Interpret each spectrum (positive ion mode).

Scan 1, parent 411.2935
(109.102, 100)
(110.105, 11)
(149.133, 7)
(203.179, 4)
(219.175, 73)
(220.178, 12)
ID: Best ion formula, uncertain: C27H39O3+. Confidence 0.82. RT 10.9 min.
Peaks: 109.102 C8H13+; 203.179 C15H23+; 219.175 C15H23O+

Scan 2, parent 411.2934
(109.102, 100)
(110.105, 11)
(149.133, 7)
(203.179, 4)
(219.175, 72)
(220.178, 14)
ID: Best ion formula, uncertain: C27H39O3+. Confidence 0.82. RT 10.9 min.
Peaks: 109.102 C8H13+; 219.175 C15H23O+

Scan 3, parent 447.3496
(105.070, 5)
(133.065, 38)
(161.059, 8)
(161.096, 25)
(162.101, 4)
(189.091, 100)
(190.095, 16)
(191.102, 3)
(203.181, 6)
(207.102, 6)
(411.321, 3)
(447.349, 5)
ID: Best ion formula, uncertain: C28H47O4+. Confidence 0.58. RT 10.9 min.
Peaks: 105.070 C8H9+; 133.065 C9H9O+; 161.096 C11H13O+; 189.091 C12H13O2+; 203.181 C15H23+; 207.102 C12H15O3+; 447.349 C28H47O4+ (precursor)

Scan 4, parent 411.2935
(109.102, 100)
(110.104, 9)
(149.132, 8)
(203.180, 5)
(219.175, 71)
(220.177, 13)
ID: Best ion formula, uncertain: C27H39O3+. Confidence 0.82. RT 10.9 min.
Peaks: 109.102 C8H13+; 203.180 C15H23+; 219.175 C15H23O+

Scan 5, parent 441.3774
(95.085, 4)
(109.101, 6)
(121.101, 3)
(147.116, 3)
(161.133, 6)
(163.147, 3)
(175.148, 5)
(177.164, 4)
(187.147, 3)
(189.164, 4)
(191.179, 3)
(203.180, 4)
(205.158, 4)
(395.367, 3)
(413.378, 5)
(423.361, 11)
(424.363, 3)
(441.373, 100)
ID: Composition C30H49O2+; not identified further. Likely class: Prenol lipids. Confidence 1.00. RT 11.0 min.
Peaks: 95.085 C7H11+; 109.101 C8H13+; 161.133 C12H17+; 175.148 C13H19+; 177.164 C13H21+; 189.164 C14H21+; 191.179 C14H23+; 203.180 C15H23+; 205.158 C14H21O+; 395.367 C29H47+; 413.378 C29H49O+; 423.361 C30H47O+; 441.373 C30H49O2+ (precursor)

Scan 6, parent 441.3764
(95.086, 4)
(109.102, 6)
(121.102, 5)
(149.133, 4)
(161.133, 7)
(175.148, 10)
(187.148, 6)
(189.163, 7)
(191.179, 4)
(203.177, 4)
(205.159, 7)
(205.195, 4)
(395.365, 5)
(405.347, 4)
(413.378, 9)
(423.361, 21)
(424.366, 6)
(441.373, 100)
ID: Composition C30H49O2+; not identified further. Likely class: Prenol lipids. Confidence 1.00. RT 11.0 min.
Peaks: 95.086 C7H11+; 109.102 C8H13+; 161.133 C12H17+; 175.148 C13H19+; 187.148 C14H19+; 189.163 C14H21+; 191.179 C14H23+; 205.159 C14H21O+; 205.195 C15H25+; 413.378 C29H49O+; 423.361 C30H47O+; 441.373 C30H49O2+ (precursor)

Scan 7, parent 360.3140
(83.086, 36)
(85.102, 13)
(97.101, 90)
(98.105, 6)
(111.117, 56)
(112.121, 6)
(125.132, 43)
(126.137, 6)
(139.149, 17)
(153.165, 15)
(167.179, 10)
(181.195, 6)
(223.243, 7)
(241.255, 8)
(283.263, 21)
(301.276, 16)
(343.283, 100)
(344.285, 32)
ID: C20H42NO4+; most likely C20H38O4 as [M+NH4]+. No structure assigned. Confidence 0.98. RT 11.0 min.
Peaks: 83.086 C6H11+; 85.102 C6H13+; 97.101 C7H13+; 111.117 C8H15+; 125.132 C9H17+; 139.149 C10H19+; 153.165 C11H21+; 181.195 C13H25+; 223.243 C16H31+; 283.263 C18H35O2+; 343.283 C20H39O4+

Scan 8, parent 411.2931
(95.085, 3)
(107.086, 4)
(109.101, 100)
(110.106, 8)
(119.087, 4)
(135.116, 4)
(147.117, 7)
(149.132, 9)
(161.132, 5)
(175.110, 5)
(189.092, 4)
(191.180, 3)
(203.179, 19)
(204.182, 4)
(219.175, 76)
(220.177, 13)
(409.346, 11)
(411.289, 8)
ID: Best ion formula, uncertain: C27H39O3+. Confidence 0.82. RT 11.2 min.
Peaks: 109.101 C8H13+; 135.116 C10H15+; 161.132 C12H17+; 203.179 C15H23+; 219.175 C15H23O+; 411.289 C27H39O3+ (precursor)

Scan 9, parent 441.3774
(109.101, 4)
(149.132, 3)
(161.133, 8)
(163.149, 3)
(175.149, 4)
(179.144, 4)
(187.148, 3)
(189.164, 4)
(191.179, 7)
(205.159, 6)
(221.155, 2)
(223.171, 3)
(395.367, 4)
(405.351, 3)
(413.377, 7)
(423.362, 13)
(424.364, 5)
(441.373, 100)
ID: Composition C30H49O2+; not identified further. Likely class: Prenol lipids. Confidence 1.00. RT 11.3 min.
Peaks: 109.101 C8H13+; 161.133 C12H17+; 163.149 C12H19+; 175.149 C13H19+; 179.144 C12H19O+; 187.148 C14H19+; 189.164 C14H21+; 191.179 C14H23+; 205.159 C14H21O+; 221.155 C14H21O2+; 223.171 C14H23O2+; 395.367 C29H47+; 405.351 C30H45+; 413.377 C29H49O+; 423.362 C30H47O+; 441.373 C30H49O2+ (precursor)

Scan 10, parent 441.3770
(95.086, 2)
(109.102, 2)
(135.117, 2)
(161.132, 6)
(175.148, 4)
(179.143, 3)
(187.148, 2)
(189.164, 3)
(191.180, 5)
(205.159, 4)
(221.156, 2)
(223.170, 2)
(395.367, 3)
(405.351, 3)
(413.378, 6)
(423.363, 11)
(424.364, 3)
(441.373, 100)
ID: Composition C30H49O2+; not identified further. Likely class: Prenol lipids. Confidence 1.00. RT 11.3 min.
Peaks: 95.086 C7H11+; 109.102 C8H13+; 135.117 C10H15+; 161.132 C12H17+; 175.148 C13H19+; 179.143 C12H19O+; 187.148 C14H19+; 189.164 C14H21+; 191.180 C14H23+; 205.159 C14H21O+; 223.170 C14H23O2+; 395.367 C29H47+; 405.351 C30H45+; 413.378 C29H49O+; 423.363 C30H47O+; 441.373 C30H49O2+ (precursor)

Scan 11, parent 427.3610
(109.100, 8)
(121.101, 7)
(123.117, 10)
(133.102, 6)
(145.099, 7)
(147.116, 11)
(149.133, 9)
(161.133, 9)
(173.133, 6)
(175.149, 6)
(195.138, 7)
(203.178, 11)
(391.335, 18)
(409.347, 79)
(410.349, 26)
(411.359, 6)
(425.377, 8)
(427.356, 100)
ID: Composition C29H47O2+; not identified further. Confidence 1.00. RT 11.4 min.
Peaks: 123.117 C9H15+; 133.102 C10H13+; 161.133 C12H17+; 173.133 C13H17+; 175.149 C13H19+; 195.138 C12H19O2+; 391.335 C29H43+; 409.347 C29H45O+; 427.356 C29H47O2+ (precursor)
Structure candidates for C29H46O2 [M+H]+, most likely first: C=C(C)C1CCC2(C)C1CCC1(C)C2CCC2C3(C)CCC(O)C(=C)C3C(O)CC21C 7%; CC(CC=CC(C)(C)O)C1CCC2C3C=CC45OCC3(CCC12C)C4CCCC5(C)C 3%; not listed 90%

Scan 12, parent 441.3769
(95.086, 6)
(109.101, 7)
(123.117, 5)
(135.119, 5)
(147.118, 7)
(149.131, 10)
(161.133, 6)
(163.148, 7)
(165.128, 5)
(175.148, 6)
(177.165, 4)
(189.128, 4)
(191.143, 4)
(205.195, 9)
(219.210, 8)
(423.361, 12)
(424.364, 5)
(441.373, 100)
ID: Composition C30H49O2+; not identified further. Confidence 1.00. RT 11.5 min.
Peaks: 95.086 C7H11+; 109.101 C8H13+; 123.117 C9H15+; 161.133 C12H17+; 163.148 C12H19+; 165.128 C11H17O+; 175.148 C13H19+; 189.128 C13H17O+; 191.143 C13H19O+; 205.195 C15H25+; 219.210 C16H27+; 423.361 C30H47O+; 441.373 C30H49O2+ (precursor)

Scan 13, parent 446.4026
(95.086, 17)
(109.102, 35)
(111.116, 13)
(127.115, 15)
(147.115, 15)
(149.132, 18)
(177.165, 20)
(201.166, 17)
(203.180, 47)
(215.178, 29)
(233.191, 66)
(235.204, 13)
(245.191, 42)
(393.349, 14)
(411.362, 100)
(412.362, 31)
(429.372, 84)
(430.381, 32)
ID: C29H52NO2+; most likely C29H48O2 as [M+NH4]+. No structure assigned. Confidence 0.96. RT 11.5 min.
Peaks: 95.086 C7H11+; 203.180 C15H23+; 233.191 C16H25O+; 245.191 C17H25O+; 411.362 C29H47O+; 429.372 C29H49O2+; 430.381 C29H50O2+•

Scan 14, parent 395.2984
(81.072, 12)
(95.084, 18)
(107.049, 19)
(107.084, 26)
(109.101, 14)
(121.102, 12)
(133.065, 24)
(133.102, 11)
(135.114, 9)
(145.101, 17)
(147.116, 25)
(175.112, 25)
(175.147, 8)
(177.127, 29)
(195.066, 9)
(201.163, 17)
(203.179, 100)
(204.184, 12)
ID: Composition C27H39O2+; not identified further. This ion alone may not settle the call. Confidence 0.90. RT 11.6 min.
Peaks: 107.049 C7H7O+; 109.101 C8H13+; 133.065 C9H9O+; 145.101 C11H13+; 175.112 C12H15O+; 177.127 C12H17O+; 203.179 C15H23+

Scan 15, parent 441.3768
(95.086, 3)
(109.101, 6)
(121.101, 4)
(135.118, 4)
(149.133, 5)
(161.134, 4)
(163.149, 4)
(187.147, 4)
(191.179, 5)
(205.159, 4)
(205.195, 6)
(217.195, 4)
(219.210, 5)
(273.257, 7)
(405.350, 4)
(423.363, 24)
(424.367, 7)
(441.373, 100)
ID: Composition C30H49O2+; not identified further. Confidence 1.00. RT 11.6 min.
Peaks: 95.086 C7H11+; 109.101 C8H13+; 135.118 C10H15+; 163.149 C12H19+; 187.147 C14H19+; 191.179 C14H23+; 205.159 C14H21O+; 205.195 C15H25+; 217.195 C16H25+; 273.257 C20H33+; 423.363 C30H47O+; 441.373 C30H49O2+ (precursor)

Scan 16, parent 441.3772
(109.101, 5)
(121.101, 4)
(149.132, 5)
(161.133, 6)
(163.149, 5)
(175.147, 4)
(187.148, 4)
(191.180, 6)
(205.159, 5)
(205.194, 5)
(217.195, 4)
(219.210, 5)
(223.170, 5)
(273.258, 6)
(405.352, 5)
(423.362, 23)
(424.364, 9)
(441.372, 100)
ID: Composition C30H49O2+; not identified further. Likely class: Prenol lipids. Confidence 1.00. RT 11.6 min.
Peaks: 109.101 C8H13+; 161.133 C12H17+; 163.149 C12H19+; 187.148 C14H19+; 191.180 C14H23+; 205.159 C14H21O+; 217.195 C16H25+; 223.170 C14H23O2+; 273.258 C20H33+; 405.352 C30H45+; 423.362 C30H47O+; 441.372 C30H49O2+ (precursor)

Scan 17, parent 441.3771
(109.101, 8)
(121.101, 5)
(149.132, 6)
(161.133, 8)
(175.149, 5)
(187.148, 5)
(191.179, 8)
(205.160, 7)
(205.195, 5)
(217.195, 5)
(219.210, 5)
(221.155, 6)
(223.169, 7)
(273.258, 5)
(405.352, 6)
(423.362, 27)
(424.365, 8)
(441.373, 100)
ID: Composition C30H49O2+; not identified further. Confidence 1.00. RT 11.6 min.
Peaks: 109.101 C8H13+; 161.133 C12H17+; 175.149 C13H19+; 187.148 C14H19+; 191.179 C14H23+; 205.160 C14H21O+; 205.195 C15H25+; 217.195 C16H25+; 221.155 C14H21O2+; 223.169 C14H23O2+; 273.258 C20H33+; 405.352 C30H45+; 423.362 C30H47O+; 441.373 C30H49O2+ (precursor)

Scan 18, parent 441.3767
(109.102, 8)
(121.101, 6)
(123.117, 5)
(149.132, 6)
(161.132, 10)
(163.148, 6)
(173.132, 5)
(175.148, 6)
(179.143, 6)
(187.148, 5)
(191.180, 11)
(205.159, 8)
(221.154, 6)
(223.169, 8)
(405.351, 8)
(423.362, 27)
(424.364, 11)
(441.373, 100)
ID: Composition C30H49O2+; not identified further. Confidence 1.00. RT 11.7 min.
Peaks: 109.102 C8H13+; 123.117 C9H15+; 161.132 C12H17+; 163.148 C12H19+; 173.132 C13H17+; 175.148 C13H19+; 179.143 C12H19O+; 187.148 C14H19+; 191.180 C14H23+; 205.159 C14H21O+; 221.154 C14H21O2+; 223.169 C14H23O2+; 405.351 C30H45+; 423.362 C30H47O+; 441.373 C30H49O2+ (precursor)

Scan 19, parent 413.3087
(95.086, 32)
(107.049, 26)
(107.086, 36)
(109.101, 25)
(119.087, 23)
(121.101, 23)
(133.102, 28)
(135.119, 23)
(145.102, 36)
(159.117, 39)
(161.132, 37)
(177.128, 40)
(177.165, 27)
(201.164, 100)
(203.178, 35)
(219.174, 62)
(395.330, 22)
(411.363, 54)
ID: Composition C27H41O3+; not identified further. Likely class: Prenol lipids. Confidence 0.96. RT 11.7 min.
Peaks: 95.086 C7H11+; 107.049 C7H7O+; 107.086 C8H11+; 109.101 C8H13+; 133.102 C10H13+; 145.102 C11H13+; 159.117 C12H15+; 161.132 C12H17+; 177.128 C12H17O+; 177.165 C13H21+; 201.164 C15H21+; 219.174 C15H23O+

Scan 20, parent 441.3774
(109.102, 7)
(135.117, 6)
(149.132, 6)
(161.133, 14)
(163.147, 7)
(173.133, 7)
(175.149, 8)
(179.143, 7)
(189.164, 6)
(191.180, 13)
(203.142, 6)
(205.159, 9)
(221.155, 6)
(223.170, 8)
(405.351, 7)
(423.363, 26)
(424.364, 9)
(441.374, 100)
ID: Composition C30H49O2+; not identified further. Confidence 1.00. RT 11.7 min.
Peaks: 109.102 C8H13+; 135.117 C10H15+; 161.133 C12H17+; 173.133 C13H17+; 175.149 C13H19+; 179.143 C12H19O+; 189.164 C14H21+; 191.180 C14H23+; 203.142 C14H19O+; 205.159 C14H21O+; 221.155 C14H21O2+; 223.170 C14H23O2+; 405.351 C30H45+; 423.363 C30H47O+; 441.374 C30H49O2+ (precursor)

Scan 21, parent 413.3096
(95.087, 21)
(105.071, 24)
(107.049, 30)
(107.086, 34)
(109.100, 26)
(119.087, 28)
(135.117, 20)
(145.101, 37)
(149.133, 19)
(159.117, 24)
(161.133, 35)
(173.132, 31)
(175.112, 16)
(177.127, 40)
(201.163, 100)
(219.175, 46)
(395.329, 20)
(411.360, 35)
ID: Composition C27H41O3+; not identified further. Likely class: Prenol lipids. Confidence 0.96. RT 11.7 min.
Peaks: 105.071 C8H9+; 107.049 C7H7O+; 107.086 C8H11+; 109.100 C8H13+; 119.087 C9H11+; 135.117 C10H15+; 145.101 C11H13+; 159.117 C12H15+; 161.133 C12H17+; 173.132 C13H17+; 175.112 C12H15O+; 177.127 C12H17O+; 201.163 C15H21+; 219.175 C15H23O+

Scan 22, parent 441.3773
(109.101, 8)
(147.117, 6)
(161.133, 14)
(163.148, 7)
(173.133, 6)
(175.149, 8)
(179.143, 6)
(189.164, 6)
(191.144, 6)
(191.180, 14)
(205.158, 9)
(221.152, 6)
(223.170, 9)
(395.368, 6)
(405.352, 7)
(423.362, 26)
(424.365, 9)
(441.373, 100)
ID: Composition C30H49O2+; not identified further. Likely class: Prenol lipids. Confidence 1.00. RT 11.7 min.
Peaks: 109.101 C8H13+; 161.133 C12H17+; 163.148 C12H19+; 173.133 C13H17+; 175.149 C13H19+; 179.143 C12H19O+; 189.164 C14H21+; 191.144 C13H19O+; 191.180 C14H23+; 205.158 C14H21O+; 223.170 C14H23O2+; 395.368 C29H47+; 405.352 C30H45+; 423.362 C30H47O+; 441.373 C30H49O2+ (precursor)

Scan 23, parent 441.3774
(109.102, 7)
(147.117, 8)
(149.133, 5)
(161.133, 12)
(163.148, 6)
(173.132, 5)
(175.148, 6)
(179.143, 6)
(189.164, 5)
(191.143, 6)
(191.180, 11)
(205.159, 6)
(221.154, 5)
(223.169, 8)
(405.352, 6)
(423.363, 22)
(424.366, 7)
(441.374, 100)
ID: Composition C30H49O2+; not identified further. Likely class: Prenol lipids. Confidence 1.00. RT 11.7 min.
Peaks: 109.102 C8H13+; 161.133 C12H17+; 163.148 C12H19+; 173.132 C13H17+; 175.148 C13H19+; 179.143 C12H19O+; 189.164 C14H21+; 191.143 C13H19O+; 191.180 C14H23+; 205.159 C14H21O+; 221.154 C14H21O2+; 223.169 C14H23O2+; 405.352 C30H45+; 423.363 C30H47O+; 441.374 C30H49O2+ (precursor)

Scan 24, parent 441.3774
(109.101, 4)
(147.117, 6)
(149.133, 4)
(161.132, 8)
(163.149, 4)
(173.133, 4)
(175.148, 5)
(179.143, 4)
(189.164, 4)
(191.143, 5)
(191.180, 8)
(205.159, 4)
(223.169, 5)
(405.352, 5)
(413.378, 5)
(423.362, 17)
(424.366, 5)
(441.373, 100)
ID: Composition C30H49O2+; not identified further. Likely class: Prenol lipids. Confidence 1.00. RT 11.7 min.
Peaks: 109.101 C8H13+; 161.132 C12H17+; 163.149 C12H19+; 173.133 C13H17+; 175.148 C13H19+; 179.143 C12H19O+; 189.164 C14H21+; 191.143 C13H19O+; 191.180 C14H23+; 205.159 C14H21O+; 223.169 C14H23O2+; 405.352 C30H45+; 413.378 C29H49O+; 423.362 C30H47O+; 441.373 C30H49O2+ (precursor)

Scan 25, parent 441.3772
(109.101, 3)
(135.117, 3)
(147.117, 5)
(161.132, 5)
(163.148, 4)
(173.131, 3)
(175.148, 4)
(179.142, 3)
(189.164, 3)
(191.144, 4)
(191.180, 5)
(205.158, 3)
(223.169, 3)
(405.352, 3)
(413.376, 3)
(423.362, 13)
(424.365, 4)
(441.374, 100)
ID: Composition C30H49O2+; not identified further. Likely class: Prenol lipids. Confidence 1.00. RT 11.7 min.
Peaks: 109.101 C8H13+; 135.117 C10H15+; 161.132 C12H17+; 163.148 C12H19+; 175.148 C13H19+; 179.142 C12H19O+; 189.164 C14H21+; 191.144 C13H19O+; 191.180 C14H23+; 205.158 C14H21O+; 223.169 C14H23O2+; 405.352 C30H45+; 423.362 C30H47O+; 441.374 C30H49O2+ (precursor)

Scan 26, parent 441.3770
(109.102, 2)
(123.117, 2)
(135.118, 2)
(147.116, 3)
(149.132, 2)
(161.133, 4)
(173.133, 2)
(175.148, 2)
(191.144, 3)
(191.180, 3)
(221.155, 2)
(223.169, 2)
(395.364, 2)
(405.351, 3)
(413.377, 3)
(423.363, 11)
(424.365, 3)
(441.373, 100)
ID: Composition C30H49O2+; not identified further. Likely class: Prenol lipids. Confidence 1.00. RT 11.7 min.
Peaks: 109.102 C8H13+; 123.117 C9H15+; 135.118 C10H15+; 161.133 C12H17+; 173.133 C13H17+; 175.148 C13H19+; 191.144 C13H19O+; 191.180 C14H23+; 221.155 C14H21O2+; 223.169 C14H23O2+; 405.351 C30H45+; 413.377 C29H49O+; 423.363 C30H47O+; 441.373 C30H49O2+ (precursor)

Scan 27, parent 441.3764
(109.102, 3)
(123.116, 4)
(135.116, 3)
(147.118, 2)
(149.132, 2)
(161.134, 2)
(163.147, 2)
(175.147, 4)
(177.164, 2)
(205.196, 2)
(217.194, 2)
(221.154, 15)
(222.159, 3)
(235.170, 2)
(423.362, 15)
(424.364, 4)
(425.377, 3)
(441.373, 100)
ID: Composition C30H49O2+; not identified further. Confidence 1.00. RT 11.9 min.
Peaks: 109.102 C8H13+; 123.116 C9H15+; 135.116 C10H15+; 161.134 C12H17+; 163.147 C12H19+; 175.147 C13H19+; 177.164 C13H21+; 205.196 C15H25+; 221.154 C14H21O2+; 235.170 C15H23O2+; 423.362 C30H47O+; 441.373 C30H49O2+ (precursor)

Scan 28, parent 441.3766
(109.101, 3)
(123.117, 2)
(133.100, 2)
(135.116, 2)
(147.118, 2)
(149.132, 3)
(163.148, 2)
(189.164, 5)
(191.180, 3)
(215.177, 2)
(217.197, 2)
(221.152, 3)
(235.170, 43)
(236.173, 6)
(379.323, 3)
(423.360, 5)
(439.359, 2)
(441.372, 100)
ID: C30H49O2+; most likely C30H48O2 as [M+H]+. No structure assigned. Confidence 0.93. RT 12.0 min.
Peaks: 109.101 C8H13+; 135.116 C10H15+; 163.148 C12H19+; 189.164 C14H21+; 191.180 C14H23+; 235.170 C15H23O2+; 441.372 C30H49O2+ (precursor)

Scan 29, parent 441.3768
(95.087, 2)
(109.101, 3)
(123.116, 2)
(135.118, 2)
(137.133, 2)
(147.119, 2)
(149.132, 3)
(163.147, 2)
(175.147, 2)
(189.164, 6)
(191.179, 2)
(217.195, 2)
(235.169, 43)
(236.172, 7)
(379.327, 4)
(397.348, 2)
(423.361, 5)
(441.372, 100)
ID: C30H49O2+; most likely C30H48O2 as [M+H]+. No structure assigned. Likely class: Prenol lipids. Confidence 0.95. RT 12.0 min.
Peaks: 95.087 C7H11+; 109.101 C8H13+; 123.116 C9H15+; 137.133 C10H17+; 163.147 C12H19+; 175.147 C13H19+; 189.164 C14H21+; 217.195 C16H25+; 235.169 C15H23O2+; 397.348 C28H45O+; 423.361 C30H47O+; 441.372 C30H49O2+ (precursor)

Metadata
Sample origin: Euphorbia hyssopifolia
Mass spectrometer: Maxis II q-TOF
Preparation in this study: Plant extracts analysed on a Maxis II q-TOF with MS2 acquisition; solvent blanks and pooled QC injections interspersed.
Sample: material: stem
Title: Various plant parts
Keywords: Euphorbia, LC-MS
MassIVE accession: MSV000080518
